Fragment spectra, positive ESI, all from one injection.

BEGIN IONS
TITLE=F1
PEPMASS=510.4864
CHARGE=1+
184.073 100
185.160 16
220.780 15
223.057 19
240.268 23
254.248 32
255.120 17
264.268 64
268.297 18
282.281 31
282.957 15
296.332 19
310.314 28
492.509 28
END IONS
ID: Lipid: Cer 18:1;O2/14:0 (C32H63NO3, [M+H]+). Eluted at 3194 s.
Fragment ions: m/z 296.332 C20H42N+; m/z 264.268 C18H34N+; m/z 254.248 C16H32NO+; m/z 240.268 C16H34N+

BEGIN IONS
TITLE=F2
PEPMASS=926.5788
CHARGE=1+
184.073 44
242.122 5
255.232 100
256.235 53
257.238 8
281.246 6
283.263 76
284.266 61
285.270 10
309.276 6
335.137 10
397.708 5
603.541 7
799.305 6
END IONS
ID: Unknown. Eluted at 3234 s.

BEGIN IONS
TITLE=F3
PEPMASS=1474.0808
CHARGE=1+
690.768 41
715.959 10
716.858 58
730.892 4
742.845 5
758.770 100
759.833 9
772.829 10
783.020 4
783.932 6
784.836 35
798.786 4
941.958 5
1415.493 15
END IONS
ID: No confident match or formula. Eluted at 3261 s.

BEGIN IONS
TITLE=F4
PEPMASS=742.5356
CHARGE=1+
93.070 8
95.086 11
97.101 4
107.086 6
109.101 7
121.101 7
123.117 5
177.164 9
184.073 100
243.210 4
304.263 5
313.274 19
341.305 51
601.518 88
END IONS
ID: The ion is C41H77NO8P+. (p = 1.00). Eluted at 3406 s.
Fragment ions: m/z 601.518 C39H69O4+ loss of C2H8NO4P; m/z 341.305 C21H41O3+; m/z 313.274 C19H37O3+; m/z 304.263 C20H34NO+; m/z 243.210 C18H27+; m/z 184.073 C5H15NO4P+; m/z 177.164 C13H21+; m/z 123.117 C9H15+; m/z 121.101 C9H13+; m/z 109.101 C8H13+; m/z 107.086 C8H11+; m/z 97.101 C7H13+; m/z 95.086 C7H11+; m/z 93.070 C7H9+

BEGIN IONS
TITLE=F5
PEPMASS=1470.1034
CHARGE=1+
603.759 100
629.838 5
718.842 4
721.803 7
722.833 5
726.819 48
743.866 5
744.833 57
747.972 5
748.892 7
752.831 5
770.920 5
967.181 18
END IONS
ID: Unknown. Eluted at 3479 s.

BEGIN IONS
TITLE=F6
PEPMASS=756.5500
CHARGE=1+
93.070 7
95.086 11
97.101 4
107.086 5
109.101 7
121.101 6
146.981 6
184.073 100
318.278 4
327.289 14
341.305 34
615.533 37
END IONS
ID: The ion is C42H79NO8P+. (p = 1.00). Eluted at 3482 s.
Fragment ions: m/z 615.533 C40H71O4+ loss of C2H8NO4P; m/z 341.305 C21H41O3+; m/z 327.289 C20H39O3+; m/z 318.278 C21H36NO+; m/z 184.073 C5H15NO4P+; m/z 121.101 C9H13+; m/z 109.101 C8H13+; m/z 107.086 C8H11+; m/z 97.101 C7H13+; m/z 95.086 C7H11+; m/z 93.070 C7H9+

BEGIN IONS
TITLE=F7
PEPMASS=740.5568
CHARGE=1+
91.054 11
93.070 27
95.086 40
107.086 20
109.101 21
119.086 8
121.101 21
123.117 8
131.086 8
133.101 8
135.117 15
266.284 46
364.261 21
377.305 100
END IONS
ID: The ion is C42H79NO7P+. (p = 0.99). Eluted at 3521 s.
Fragment ions: m/z 377.305 C24H41O3+; m/z 364.261 C18H39NO4P+; m/z 266.284 C18H36N+; m/z 135.117 C10H15+; m/z 133.101 C10H13+; m/z 131.086 C10H11+; m/z 123.117 C9H15+; m/z 121.101 C9H13+; m/z 119.086 C9H11+; m/z 109.101 C8H13+; m/z 107.086 C8H11+; m/z 95.086 C7H11+; m/z 93.070 C7H9+; m/z 91.054 C7H7+

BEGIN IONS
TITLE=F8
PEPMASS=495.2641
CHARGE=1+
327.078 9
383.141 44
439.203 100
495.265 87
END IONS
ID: The ion is C30H40O4P+. Likely class: Organic phosphoric acids and derivatives. May be an in-source fragment. (p = 1.00). Eluted at 3568 s.
Fragment ions: m/z 495.265 C30H40O4P+ precursor; m/z 439.203 C26H32O4P+ loss of C4H8; m/z 383.141 C22H24O4P+ loss of C8H16; m/z 327.078 C18H16O4P+ loss of C12H24

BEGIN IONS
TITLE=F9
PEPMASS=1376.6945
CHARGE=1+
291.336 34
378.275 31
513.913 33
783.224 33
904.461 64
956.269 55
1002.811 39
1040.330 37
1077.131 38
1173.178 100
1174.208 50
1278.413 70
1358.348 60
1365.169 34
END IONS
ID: No confident match or formula. Eluted at 3607 s.

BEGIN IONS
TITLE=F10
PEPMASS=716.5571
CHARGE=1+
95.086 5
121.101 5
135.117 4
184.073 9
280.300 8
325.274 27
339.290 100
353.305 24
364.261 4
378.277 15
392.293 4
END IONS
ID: C40H79NO7P+; most likely C40H78NO7P as [M+H]+. No structure assigned. (p = 0.99). Eluted at 3610 s.
Fragment ions: m/z 392.293 C20H43NO4P+; m/z 378.277 C19H41NO4P+; m/z 364.261 C18H39NO4P+; m/z 353.305 C22H41O3+; m/z 339.290 C21H39O3+; m/z 325.274 C20H37O3+; m/z 280.300 C19H38N+; m/z 184.073 C5H15NO4P+; m/z 135.117 C10H15+; m/z 121.101 C9H13+; m/z 95.086 C7H11+

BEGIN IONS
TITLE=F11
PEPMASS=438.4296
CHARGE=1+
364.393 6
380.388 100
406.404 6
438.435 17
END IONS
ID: The ion is C28H56NO2+. (p = 0.95). Eluted at 3617 s.
Fragment ions: m/z 438.435 C28H56NO2+ precursor; m/z 406.404 C27H52NO+ loss of CH4O; m/z 380.388 C25H50NO+ loss of C3H6O; m/z 364.393 C25H50N+ loss of C3H6O2

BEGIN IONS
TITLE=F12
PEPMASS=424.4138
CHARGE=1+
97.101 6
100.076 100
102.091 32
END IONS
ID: C27H54NO2+; most likely C27H53NO2 as [M+H]+. No structure assigned. (p = 0.76). Eluted at 3624 s.
Fragment ions: m/z 102.091 C5H12NO+; m/z 100.076 C5H10NO+; m/z 97.101 C7H13+

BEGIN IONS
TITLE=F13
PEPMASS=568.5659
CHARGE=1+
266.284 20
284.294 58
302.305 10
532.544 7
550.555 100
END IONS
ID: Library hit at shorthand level: Cer 36:0;O2 | C36H73NO3 | [M+H]+. Eluted at 3628 s.
Fragment ions: m/z 550.555 C36H72NO2+ loss of H2O; m/z 532.544 C36H70NO+ loss of 2 H2O; m/z 302.305 C18H40NO2+; m/z 284.294 C18H38NO+; m/z 266.284 C18H36N+

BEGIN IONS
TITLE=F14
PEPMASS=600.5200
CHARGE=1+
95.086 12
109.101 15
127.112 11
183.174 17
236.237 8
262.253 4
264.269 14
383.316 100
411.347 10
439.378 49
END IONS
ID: [M+NH4]+ of TG 32:0, C35H66O6 (rule-based lipid annotation). Eluted at 3632 s.
Fragment ions: m/z 439.378 C27H51O4+ loss of C8H19NO2; m/z 411.347 C25H47O4+ loss of C10H23NO2; m/z 383.316 C23H43O4+; m/z 264.269 C18H34N+; m/z 262.253 C18H32N+; m/z 236.237 C16H30N+; m/z 183.174 C12H23O+; m/z 127.112 C8H15O+; m/z 109.101 C8H13+; m/z 95.086 C7H11+

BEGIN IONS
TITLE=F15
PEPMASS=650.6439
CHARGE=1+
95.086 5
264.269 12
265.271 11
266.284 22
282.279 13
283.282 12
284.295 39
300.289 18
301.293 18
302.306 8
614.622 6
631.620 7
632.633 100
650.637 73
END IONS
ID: Tentative: Cer 18:1;O2/24:0 (C42H83NO3, [M+H]+). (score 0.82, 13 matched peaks). Eluted at 3644 s.
Fragment ions: m/z 650.637 C42H84NO3+ precursor; m/z 632.633 C42H82NO2+ loss of H2O; m/z 614.622 C42H80NO+ loss of 2 H2O; m/z 302.306 C18H40NO2+; m/z 284.295 C18H38NO+; m/z 282.279 C18H36NO+; m/z 266.284 C18H36N+; m/z 95.086 C7H11+

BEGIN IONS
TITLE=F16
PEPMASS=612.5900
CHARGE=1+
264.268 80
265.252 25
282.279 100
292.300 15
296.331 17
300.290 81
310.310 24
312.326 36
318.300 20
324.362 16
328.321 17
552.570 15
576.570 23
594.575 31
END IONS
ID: The ion is C38H78NO4+. Likely class: Sphingolipids. (p = 1.00). Eluted at 3646 s.
Fragment ions: m/z 576.570 C38H74NO2+ loss of 2 H2O; m/z 552.570 C36H74NO2+ loss of C2H4O2; m/z 328.321 C20H42NO2+; m/z 324.362 C22H46N+; m/z 318.300 C18H40NO3+; m/z 312.326 C20H42NO+; m/z 310.310 C20H40NO+; m/z 300.290 C18H38NO2+; m/z 296.331 C20H42N+; m/z 292.300 C20H38N+; m/z 282.279 C18H36NO+; m/z 265.252 C18H33O+; m/z 264.268 C18H34N+

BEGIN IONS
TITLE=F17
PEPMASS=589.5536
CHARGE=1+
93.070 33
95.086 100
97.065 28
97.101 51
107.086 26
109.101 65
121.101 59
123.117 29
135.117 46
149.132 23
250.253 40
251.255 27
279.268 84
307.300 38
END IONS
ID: C39H73O3+; most likely C39H72O3 as [M+H]+. No structure assigned. (p = 0.87). Eluted at 3665 s.
Fragment ions: m/z 307.300 C21H39O+; m/z 279.268 C19H35O+; m/z 149.132 C11H17+; m/z 135.117 C10H15+; m/z 123.117 C9H15+; m/z 121.101 C9H13+; m/z 109.101 C8H13+; m/z 107.086 C8H11+; m/z 97.101 C7H13+; m/z 97.065 C6H9O+; m/z 95.086 C7H11+; m/z 93.070 C7H9+

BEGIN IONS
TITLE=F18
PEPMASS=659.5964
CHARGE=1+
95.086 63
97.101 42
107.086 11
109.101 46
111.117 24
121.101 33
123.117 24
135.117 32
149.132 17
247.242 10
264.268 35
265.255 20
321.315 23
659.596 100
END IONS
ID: Tentative composition C43H79O4+. Eluted at 3743 s.
Fragment ions: m/z 659.596 C43H79O4+ precursor; m/z 321.315 C22H41O+; m/z 247.242 C18H31+; m/z 149.132 C11H17+; m/z 135.117 C10H15+; m/z 123.117 C9H15+; m/z 121.101 C9H13+; m/z 111.117 C8H15+; m/z 109.101 C8H13+; m/z 107.086 C8H11+; m/z 97.101 C7H13+; m/z 95.086 C7H11+

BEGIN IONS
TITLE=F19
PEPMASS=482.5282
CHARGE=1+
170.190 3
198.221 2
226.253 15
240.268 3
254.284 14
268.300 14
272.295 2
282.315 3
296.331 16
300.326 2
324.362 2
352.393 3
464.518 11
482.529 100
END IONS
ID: C32H68NO+; most likely C32H67NO as [M+H]+. No structure assigned. (p = 0.95). Eluted at 3755 s.
Chance of each structure for C32H67NO [M+H]+: CCCCCCCCCCCCCCCCCC[NH+]([O-])CCCCCCCCCCCCCC (in silico) 7%; N,N-dihexadecylhydroxylamine, CCCCCCCCCCCCCCCCN(O)CCCCCCCCCCCCCCCC 6%; something else 87%
Fragment ions: m/z 482.529 C32H68NO+ precursor; m/z 464.518 C32H66N+ loss of H2O; m/z 352.393 C24H50N+ loss of C8H18O; m/z 324.362 C22H46N+ loss of C10H22O; m/z 300.326 C19H42NO+ loss of C13H26; m/z 296.331 C20H42N+ loss of C12H26O; m/z 282.315 C19H40N+; m/z 272.295 C17H38NO+; m/z 268.300 C18H38N+; m/z 254.284 C17H36N+; m/z 240.268 C16H34N+; m/z 226.253 C15H32N+; m/z 198.221 C13H28N+; m/z 170.190 C11H24N+

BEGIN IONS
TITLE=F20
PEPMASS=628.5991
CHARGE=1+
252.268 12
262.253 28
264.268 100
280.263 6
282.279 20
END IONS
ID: The ion is C42H78NO2+. (p = 0.99). Eluted at 3761 s.
Fragment ions: m/z 282.279 C18H36NO+; m/z 280.263 C18H34NO+; m/z 264.268 C18H34N+; m/z 262.253 C18H32N+; m/z 252.268 C17H34N+

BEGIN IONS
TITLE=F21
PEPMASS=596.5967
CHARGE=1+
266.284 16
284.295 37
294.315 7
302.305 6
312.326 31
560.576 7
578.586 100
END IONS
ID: C38H77NO3, seen as [M+H]+: Cer 38:0;O2. Eluted at 3774 s.
Fragment ions: m/z 578.586 C38H76NO2+ loss of H2O; m/z 560.576 C38H74NO+ loss of 2 H2O; m/z 312.326 C20H42NO+; m/z 302.305 C18H40NO2+; m/z 294.315 C20H40N+; m/z 284.295 C18H38NO+; m/z 266.284 C18H36N+

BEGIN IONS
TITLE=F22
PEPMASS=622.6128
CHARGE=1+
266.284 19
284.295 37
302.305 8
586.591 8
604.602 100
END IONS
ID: C40H80NO3+; most likely C40H79NO3 as [M+H]+. No structure assigned. (p = 0.99). Eluted at 3777 s.
Fragment ions: m/z 604.602 C40H78NO2+ loss of H2O; m/z 586.591 C40H76NO+ loss of 2 H2O; m/z 302.305 C18H40NO2+; m/z 284.295 C18H38NO+; m/z 266.284 C18H36N+

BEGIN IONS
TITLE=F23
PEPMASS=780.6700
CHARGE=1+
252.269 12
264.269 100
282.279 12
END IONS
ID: C47H90NO7+; most likely C47H91NO8 as [M+H-H2O]+. No structure assigned. (p = 0.99). Eluted at 3785 s.
Fragment ions: m/z 282.279 C18H36NO+; m/z 264.269 C18H34N+; m/z 252.269 C17H34N+

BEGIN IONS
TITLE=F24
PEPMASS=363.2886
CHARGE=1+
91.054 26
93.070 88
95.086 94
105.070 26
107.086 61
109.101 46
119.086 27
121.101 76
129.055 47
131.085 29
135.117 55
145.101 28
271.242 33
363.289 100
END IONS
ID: The ion is C23H39O3+. (p = 1.00). Eluted at 3810 s.
Fragment ions: m/z 363.289 C23H39O3+ precursor; m/z 271.242 C20H31+ loss of C3H8O3; m/z 145.101 C11H13+; m/z 135.117 C10H15+; m/z 131.085 C10H11+; m/z 129.055 C6H9O3+; m/z 121.101 C9H13+; m/z 119.086 C9H11+; m/z 109.101 C8H13+; m/z 107.086 C8H11+; m/z 105.070 C8H9+; m/z 95.086 C7H11+; m/z 93.070 C7H9+; m/z 91.054 C7H7+

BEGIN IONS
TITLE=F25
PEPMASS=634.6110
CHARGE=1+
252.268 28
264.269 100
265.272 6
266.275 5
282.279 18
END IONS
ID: Lipid: Cer 18:1;O2/23:1 (C41H79NO3, [M+H]+). Eluted at 3857 s.
Fragment ions: m/z 282.279 C18H36NO+; m/z 264.269 C18H34N+; m/z 252.268 C17H34N+

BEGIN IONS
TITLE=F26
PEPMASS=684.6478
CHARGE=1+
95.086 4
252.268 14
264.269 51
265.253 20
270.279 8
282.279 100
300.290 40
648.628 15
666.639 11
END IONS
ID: The ion is C42H86NO5+. (p = 1.00). Eluted at 3858 s.
Fragment ions: m/z 666.639 C42H84NO4+ loss of H2O; m/z 648.628 C42H82NO3+ loss of 2 H2O; m/z 300.290 C18H38NO2+; m/z 282.279 C18H36NO+; m/z 270.279 C17H36NO+; m/z 265.253 C18H33O+; m/z 264.269 C18H34N+; m/z 252.268 C17H34N+; m/z 95.086 C7H11+

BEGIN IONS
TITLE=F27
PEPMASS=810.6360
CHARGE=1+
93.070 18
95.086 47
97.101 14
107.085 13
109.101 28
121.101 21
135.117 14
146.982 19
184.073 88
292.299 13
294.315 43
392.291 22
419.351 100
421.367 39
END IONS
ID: C47H89NO7P+; most likely C47H88NO7P as [M+H]+. No structure assigned. (p = 0.95). Eluted at 3864 s.
Fragment ions: m/z 421.367 C27H49O3+; m/z 419.351 C27H47O3+; m/z 392.291 C20H43NO4P+; m/z 294.315 C20H40N+; m/z 292.299 C20H38N+; m/z 184.073 C5H15NO4P+; m/z 135.117 C10H15+; m/z 121.101 C9H13+; m/z 109.101 C8H13+; m/z 107.085 C8H11+; m/z 97.101 C7H13+; m/z 95.086 C7H11+; m/z 93.070 C7H9+

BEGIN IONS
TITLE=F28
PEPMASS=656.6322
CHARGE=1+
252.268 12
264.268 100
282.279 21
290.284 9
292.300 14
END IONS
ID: Head-group and chain ions give ceramide: Cer 18:1;O2/26:2, C44H83NO3, [M+H-H2O]+. Eluted at 3873 s.
Fragment ions: m/z 292.300 C20H38N+; m/z 290.284 C20H36N+; m/z 282.279 C18H36NO+; m/z 264.268 C18H34N+; m/z 252.268 C17H34N+

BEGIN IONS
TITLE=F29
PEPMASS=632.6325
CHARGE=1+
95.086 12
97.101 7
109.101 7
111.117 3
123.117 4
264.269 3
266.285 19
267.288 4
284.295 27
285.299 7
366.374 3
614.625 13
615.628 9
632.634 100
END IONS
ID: The ion is C42H82NO2+. (p = 0.99). Eluted at 3905 s.
Fragment ions: m/z 632.634 C42H82NO2+ precursor; m/z 614.625 C42H80NO+ loss of H2O; m/z 366.374 C24H48NO+; m/z 284.295 C18H38NO+; m/z 266.285 C18H36N+; m/z 264.269 C18H34N+; m/z 123.117 C9H15+; m/z 111.117 C8H15+; m/z 109.101 C8H13+; m/z 97.101 C7H13+; m/z 95.086 C7H11+

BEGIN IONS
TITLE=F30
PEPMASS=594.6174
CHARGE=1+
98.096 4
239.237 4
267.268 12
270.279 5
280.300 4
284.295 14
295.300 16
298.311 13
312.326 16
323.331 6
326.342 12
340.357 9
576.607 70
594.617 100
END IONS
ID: C39H80NO2+; most likely C39H79NO2 as [M+H]+. No structure assigned. (p = 0.88). Eluted at 3910 s.
Fragment ions: m/z 594.617 C39H80NO2+ precursor; m/z 576.607 C39H78NO+ loss of H2O; m/z 340.357 C22H46NO+; m/z 326.342 C21H44NO+; m/z 323.331 C22H43O+; m/z 312.326 C20H42NO+; m/z 298.311 C19H40NO+; m/z 295.300 C20H39O+; m/z 284.295 C18H38NO+; m/z 280.300 C19H38N+; m/z 270.279 C17H36NO+; m/z 267.268 C18H35O+; m/z 239.237 C16H31O+; m/z 98.096 C6H12N+

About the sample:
Organism: Homo sapiens
Instrument: LTQ Orbitrap Velos
Study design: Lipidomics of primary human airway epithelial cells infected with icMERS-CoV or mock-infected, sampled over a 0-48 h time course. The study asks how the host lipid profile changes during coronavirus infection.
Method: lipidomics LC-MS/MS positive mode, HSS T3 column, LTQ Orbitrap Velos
Time: 0 h
Material: primary human airway epithelial cells
Treatment: icMERS-CoV infection
Title: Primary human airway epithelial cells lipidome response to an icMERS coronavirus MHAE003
